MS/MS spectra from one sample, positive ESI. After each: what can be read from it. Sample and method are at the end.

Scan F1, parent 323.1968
{108.081, 1000} [C7H10N+] / {168.102, 875} [C9H14NO2+] / {180.102, 500} [C10H14NO2+] / {305.186, 214} [C17H25N2O3+ (H2O lost)] / {166.086, 124} [C9H12NO2+] / {138.091, 97} [C8H12NO+] / {95.085, 86} [C7H11+] / {124.076, 81} [C7H10NO+]
{245.165, 78} [C15H21N2O+ (C2H6O3 lost)] / {156.102, 76} [C8H14NO2+] / {150.092, 49} [C9H12NO+] / {67.054, 47} [C5H7+] / {120.081, 43} [C8H10N+] / {93.070, 27} / {162.091, 27} / {121.088, 26}
{110.096, 21} / {55.018, 20} / {55.054, 18} / {306.124, 16} / {198.114, 13} / {69.070, 13} / {107.073, 13} / {164.070, 12}
{259.133, 12} / {97.065, 10}
Assignment: Tentative composition C17H27N2O4+. Confidence 0.64. Observed at 4.6 min.

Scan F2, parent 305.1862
{180.102, 1000} [C10H14NO2+] / {166.086, 216} [C9H12NO2+] / {305.185, 203} [C17H25N2O3+ (precursor)] / {138.091, 174} [C8H12NO+] / {124.076, 141} [C7H10NO+] / {245.164, 130} [C15H21N2O+ (C2H4O2 lost)] / {95.085, 124} [C7H11+] / {108.081, 114} [C7H10N+]
{120.081, 108} [C8H10N+] / {121.088, 71} / {67.054, 67} [C5H7+] / {162.091, 48} [C10H12NO+] / {168.101, 40} / {287.138, 28} / {110.096, 25} / {164.071, 21}
{55.054, 21} / {83.085, 20} / {93.070, 18} / {136.076, 18} / {126.091, 15} / {122.096, 15} / {287.174, 13} / {167.094, 12}
{245.127, 12} / {107.073, 10} / {259.116, 10} / {96.081, 10}
Assignment: Composition C17H25N2O3+; not identified further. Confidence 0.98. Possibly an in-source product of F1. Observed at 4.6 min.

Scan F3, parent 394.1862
{175.075, 1000} [C11H11O2+] / {235.096, 669} [C13H15O4+] / {137.060, 435} [C8H9O2+] / {163.075, 419} [C10H11O2+] / {131.049, 160} [C9H7O+] / {209.080, 116} [C11H13O4+] / {341.138, 110} [C20H21O5+ (2 H2O + NH3 lost)] / {205.086, 68} [C12H13O3+]
{103.054, 67} [C8H7+] / {191.071, 51} [C11H11O3+] / {129.070, 31} / {217.086, 30} / {122.036, 30} / {157.065, 29} / {189.091, 24} / {121.065, 23}
{160.052, 21} / {135.080, 21} / {147.080, 21} / {185.060, 17} / {93.070, 17} / {91.054, 15} / {161.059, 14} / {149.059, 11}
{299.127, 10}
Assignment: Likely formula C20H24O7 ([M+NH4]+, ion C20H28NO7+). Confidence 0.99. Observed at 4.6 min.

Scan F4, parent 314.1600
{126.091, 1000} [C7H12NO+] / {83.085, 694} [C6H11+] / {55.054, 413} [C4H7+] / {314.159, 262} [C15H24NO6+ (precursor)] / {296.149, 149} [C15H22NO5+ (H2O lost)] / {278.138, 138} [C15H20NO4+ (2 H2O lost)] / {236.128, 137} [C13H18NO3+ (C2H6O3 lost)] / {196.133, 61} [C11H18NO2+]
{101.023, 42} [C4H5O3+] / {250.143, 38} / {268.097, 36} / {55.018, 25} / {194.117, 25} / {73.028, 22} / {208.134, 21} / {224.129, 17}
{105.070, 15} / {232.134, 14} / {69.033, 14} / {182.117, 14} / {79.054, 13} / {67.054, 13} / {122.096, 13} / {151.076, 12}
{283.808, 12} / {166.122, 11}
Assignment: Composition C15H24NO6+; not identified further. Confidence 0.97. Observed at 4.6 min.

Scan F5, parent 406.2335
{293.185, 1000} [C16H25N2O3+] / {168.102, 684} [C9H14NO2+] / {114.055, 420} [C5H8NO2+] / {281.149, 313} [C14H21N2O4+] / {220.133, 311} [C13H18NO2+] / {108.081, 264} [C7H10N+] / {192.102, 242} [C11H14NO2+] / {83.085, 178} [C6H11+]
{406.232, 177} [C21H32N3O5+ (precursor)] / {160.112, 162} [C11H14N+] / {345.217, 159} [C20H29N2O3+ (CH3NO2 lost)] / {194.117, 141} [C11H16NO2+] / {68.049, 134} [C4H6N+] / {55.054, 130} [C4H7+] / {126.091, 121} [C7H12NO+] / {150.092, 109} [C9H12NO+]
{134.096, 107} [C9H12N+] / {264.123, 106} [C14H18NO4+] / {180.102, 95} [C10H14NO2+] / {236.127, 83} [C13H18NO3+] / {246.112, 83} [C14H16NO3+] / {275.175, 82} [C16H23N2O2+] / {218.118, 58} [C13H16NO2+] / {122.096, 56} [C8H12N+]
{148.111, 54} [C10H14N+] / {204.102, 51} [C12H14NO2+] / {81.070, 46} [C6H9+] / {70.065, 40} [C4H8N+]
Assignment: Likely formula C21H31N3O5 ([M+H]+, ion C21H32N3O5+). Confidence 0.77. Observed at 4.6 min.

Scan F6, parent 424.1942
{175.075, 1000} [C11H11O2+] / {180.102, 811} [C10H14NO2+] / {193.086, 786} [C11H13O3+] / {235.096, 689} [C13H15O4+] / {167.070, 399} [C9H11O3+] / {303.170, 383} / {371.148, 280} [C21H23O6+ (2 H2O + NH3 lost)] / {209.081, 220} [C11H13O4+]
{124.076, 184} / {424.189, 149} / {105.070, 146} [C8H9+] / {133.065, 144} [C9H9O+] / {161.059, 133} [C10H9O2+] / {299.106, 116} / {212.074, 81} / {191.070, 81} [C11H11O3+]
{217.086, 75} [C13H13O3+] / {138.091, 74} / {168.101, 73} [C9H14NO2+] / {83.086, 72} [C6H11+] / {108.081, 69} / {163.075, 64} [C10H11O2+] / {353.137, 51} [C21H21O5+ (H9NO3 lost)] / {123.044, 50} [C7H7O2+]
{132.011, 47} / {79.054, 46} [C6H7+] / {135.080, 42} [C9H11O+] / {205.086, 41} [C12H13O3+]
Assignment: Composition C21H30NO8+; not identified further. Confidence 0.98. Observed at 4.6 min.

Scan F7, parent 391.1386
{151.039, 1000} [C8H7O3+] / {149.060, 708} [C9H9O2+] / {195.065, 656} [C10H11O4+] / {161.059, 324} [C10H9O2+] / {121.065, 239} [C8H9O+] / {178.062, 223} [C10H10O3+•] / {107.049, 222} [C7H7O+] / {137.060, 211} [C8H9O2+]
{135.044, 169} [C8H7O2+] / {196.073, 159} [C10H12O4+•] / {221.080, 149} [C12H13O4+] / {203.070, 143} [C12H11O3+] / {167.070, 132} [C9H11O3+] / {153.055, 107} [C8H9O3+] / {179.070, 106} [C10H11O3+] / {71.013, 94} [C3H3O2+]
{79.054, 85} [C6H7+] / {147.044, 78} [C9H7O2+] / {95.049, 76} [C6H7O+] / {125.060, 75} [C7H9O2+] / {163.039, 72} [C9H7O3+] / {177.054, 71} [C10H9O3+] / {91.054, 64} [C7H7+] / {283.096, 60} [C17H15O4+]
{93.070, 58} [C7H9+] / {119.049, 58} [C8H7O+] / {150.067, 51} / {133.028, 48} [C8H5O2+]
Assignment: Likely formula C20H22O8 ([M+H]+, ion C20H23O8+). Confidence 0.81. Observed at 4.6 min.

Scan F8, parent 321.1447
{304.117, 1000} [C16H18NO5+ (NH3 lost)] / {257.128, 831} [C15H17N2O2+ (CH2O2 + H2O lost)] / {303.133, 724} [C16H19N2O4+ (H2O lost)] / {258.112, 680} [C15H16NO3+ (CH5NO2 lost)] / {229.133, 294} [C14H17N2O+ (C2H4O4 lost)] / {285.123, 241} [C16H17N2O3+ (2 H2O lost)] / {164.070, 171} [C9H10NO2+] / {230.117, 140} [C14H16NO2+ (C2H5NO3 lost)]
{108.081, 129} [C7H10N+] / {196.096, 106} [C10H14NO3+] / {136.076, 96} [C8H10NO+] / {138.091, 87} [C8H12NO+] / {122.060, 84} [C7H8NO+] / {243.112, 79} [C14H15N2O2+ (C2H6O3 lost)] / {286.106, 69} [C16H16NO4+ (H2O + NH3 lost)] / {212.106, 67} [C14H14NO+]
{216.102, 66} [C13H14NO2+] / {214.123, 49} [C14H16NO+] / {303.169, 49} / {202.122, 48} [C13H16NO+] / {124.076, 45} [C7H10NO+] / {150.091, 44} [C9H12NO+] / {67.054, 43} [C5H7+] / {168.102, 40} [C9H14NO2+]
{174.091, 39} / {190.086, 36} / {242.104, 36} / {95.049, 36}
Assignment: Composition C16H21N2O5+; not identified further. Confidence 1.00. Observed at 4.6 min.

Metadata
Source: Mus musculus
Mass spectrometer: Q Exactive
Title: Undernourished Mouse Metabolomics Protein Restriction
